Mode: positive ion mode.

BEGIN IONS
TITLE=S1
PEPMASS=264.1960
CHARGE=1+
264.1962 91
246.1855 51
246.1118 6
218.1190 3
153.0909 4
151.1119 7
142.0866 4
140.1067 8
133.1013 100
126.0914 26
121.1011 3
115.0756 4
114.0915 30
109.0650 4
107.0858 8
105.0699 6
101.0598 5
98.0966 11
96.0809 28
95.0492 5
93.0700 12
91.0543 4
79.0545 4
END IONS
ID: The ion is C16H26NO2+. Elutes at 4.9 min.
Peak formulas, by exact mass: 91.0543 C7H7+ loss of C9H19NO2; 93.0700 C7H9+ loss of C9H17NO2; 95.0492 C6H7O+ loss of C10H19NO; 96.0809 C6H10N+ loss of C10H16O2; 98.0966 C6H12N+ loss of C10H14O2; 101.0598 C5H9O2+ loss of C11H17N; 105.0699 C8H9+ loss of C8H17NO2; 107.0858 C8H11+ loss of C8H15NO2; 109.0650 C7H9O+ loss of C9H17NO; 114.0915 C6H12NO+ loss of C10H14O; 115.0756 C6H11O2+ loss of C10H15N; 126.0914 C7H12NO+ loss of C9H14O; 133.1013 C10H13+ loss of C6H13NO2; 140.1067 C8H14NO+ loss of C8H12O; 151.1119 C10H15O+ loss of C6H11NO; 246.1855 C16H24NO+ loss of H2O; 264.1962 C16H26NO2+ precursor

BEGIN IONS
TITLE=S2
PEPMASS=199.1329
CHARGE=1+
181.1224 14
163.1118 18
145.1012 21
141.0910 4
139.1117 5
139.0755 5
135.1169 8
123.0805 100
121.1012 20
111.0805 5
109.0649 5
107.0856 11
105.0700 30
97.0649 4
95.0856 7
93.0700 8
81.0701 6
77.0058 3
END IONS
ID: Likely formula C11H18O3 ([M+H]+, ion C11H19O3+). Elutes at 4.9 min.
Peak formulas, by exact mass: 81.0701 C6H9+ loss of C5H10O3; 93.0700 C7H9+ loss of C4H10O3; 95.0856 C7H11+ loss of C4H8O3; 97.0649 C6H9O+ loss of C5H10O2; 105.0700 C8H9+ loss of C3H10O3; 107.0856 C8H11+ loss of C3H8O3; 109.0649 C7H9O+ loss of C4H10O2; 111.0805 C7H11O+ loss of C4H8O2; 123.0805 C8H11O+ loss of C3H8O2; 135.1169 C10H15+ loss of CH2O2 + H2O; 139.0755 C8H11O2+ loss of C3H8O; 139.1117 C9H15O+ loss of C2H4O2; 145.1012 C11H13+ loss of 3 H2O; 163.1118 C11H15O+ loss of 2 H2O; 181.1224 C11H17O2+ loss of H2O

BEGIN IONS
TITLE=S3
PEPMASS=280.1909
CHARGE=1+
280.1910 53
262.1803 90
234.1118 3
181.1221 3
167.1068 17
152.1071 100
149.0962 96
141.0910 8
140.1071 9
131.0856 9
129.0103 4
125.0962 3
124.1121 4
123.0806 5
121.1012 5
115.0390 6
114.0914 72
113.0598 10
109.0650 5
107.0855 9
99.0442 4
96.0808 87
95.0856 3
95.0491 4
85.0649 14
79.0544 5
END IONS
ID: The ion is C16H26NO3+. Elutes at 4.9 min.
Peak formulas, by exact mass: 79.0544 C6H7+; 85.0649 C5H9O+ loss of C11H17NO2; 95.0491 C6H7O+ loss of C10H19NO2; 96.0808 C6H10N+ loss of C10H16O3; 107.0855 C8H11+ loss of C8H15NO3; 109.0650 C7H9O+ loss of C9H17NO2; 113.0598 C6H9O2+ loss of C10H17NO; 114.0914 C6H12NO+ loss of C10H14O2; 115.0390 C5H7O3+ loss of C11H19N; 123.0806 C8H11O+ loss of C8H15NO2; 124.1121 C8H14N+ loss of C8H12O3; 131.0856 C10H11+ loss of C6H15NO3; 140.1071 C8H14NO+ loss of C8H12O2; 141.0910 C8H13O2+ loss of C8H13NO; 149.0962 C10H13O+ loss of C6H13NO2; 152.1071 C9H14NO+ loss of C7H12O2; 167.1068 C10H15O2+ loss of C6H11NO; 262.1803 C16H24NO2+ loss of H2O; 280.1910 C16H26NO3+ precursor

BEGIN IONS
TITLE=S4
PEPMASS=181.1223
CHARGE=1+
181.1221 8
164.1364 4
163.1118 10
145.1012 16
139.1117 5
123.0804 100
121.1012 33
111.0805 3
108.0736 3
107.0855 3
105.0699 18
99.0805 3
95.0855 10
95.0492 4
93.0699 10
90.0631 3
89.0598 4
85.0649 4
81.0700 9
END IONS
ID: The ion is C11H17O2+. Elutes at 5.0 min.
Peak formulas, by exact mass: 81.0700 C6H9+ loss of C5H8O2; 93.0699 C7H9+ loss of C4H8O2; 95.0492 C6H7O+ loss of C5H10O; 95.0855 C7H11+ loss of C4H6O2; 105.0699 C8H9+ loss of C3H8O2; 123.0804 C8H11O+ loss of C3H6O; 139.1117 C9H15O+ loss of C2H2O; 145.1012 C11H13+ loss of 2 H2O; 163.1118 C11H15O+ loss of H2O; 181.1221 C11H17O2+ precursor

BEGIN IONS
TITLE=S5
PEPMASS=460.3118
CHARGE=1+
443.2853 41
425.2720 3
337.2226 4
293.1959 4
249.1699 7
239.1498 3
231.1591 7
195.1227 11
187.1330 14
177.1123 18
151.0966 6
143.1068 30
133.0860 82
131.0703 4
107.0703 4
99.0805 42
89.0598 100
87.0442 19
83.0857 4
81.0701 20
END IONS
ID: Likely formula C20H42O10 ([M+NH4]+, ion C20H46NO10+). Likely class: Organooxygen compounds. Elutes at 5.0 min.
Peak formulas, by exact mass: 81.0701 C6H9+; 87.0442 C4H7O2+; 89.0598 C4H9O2+; 99.0805 C6H11O+; 133.0860 C6H13O3+; 143.1068 C8H15O2+; 151.0966 C6H15O4+; 177.1123 C8H17O4+; 187.1330 C10H19O3+; 195.1227 C8H19O5+; 231.1591 C12H23O4+; 249.1699 C12H25O5+; 443.2853 C20H43O10+ loss of NH3

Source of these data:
Source given for the study: environmental samples
Mass spectrometer: Q Exactive
Preparation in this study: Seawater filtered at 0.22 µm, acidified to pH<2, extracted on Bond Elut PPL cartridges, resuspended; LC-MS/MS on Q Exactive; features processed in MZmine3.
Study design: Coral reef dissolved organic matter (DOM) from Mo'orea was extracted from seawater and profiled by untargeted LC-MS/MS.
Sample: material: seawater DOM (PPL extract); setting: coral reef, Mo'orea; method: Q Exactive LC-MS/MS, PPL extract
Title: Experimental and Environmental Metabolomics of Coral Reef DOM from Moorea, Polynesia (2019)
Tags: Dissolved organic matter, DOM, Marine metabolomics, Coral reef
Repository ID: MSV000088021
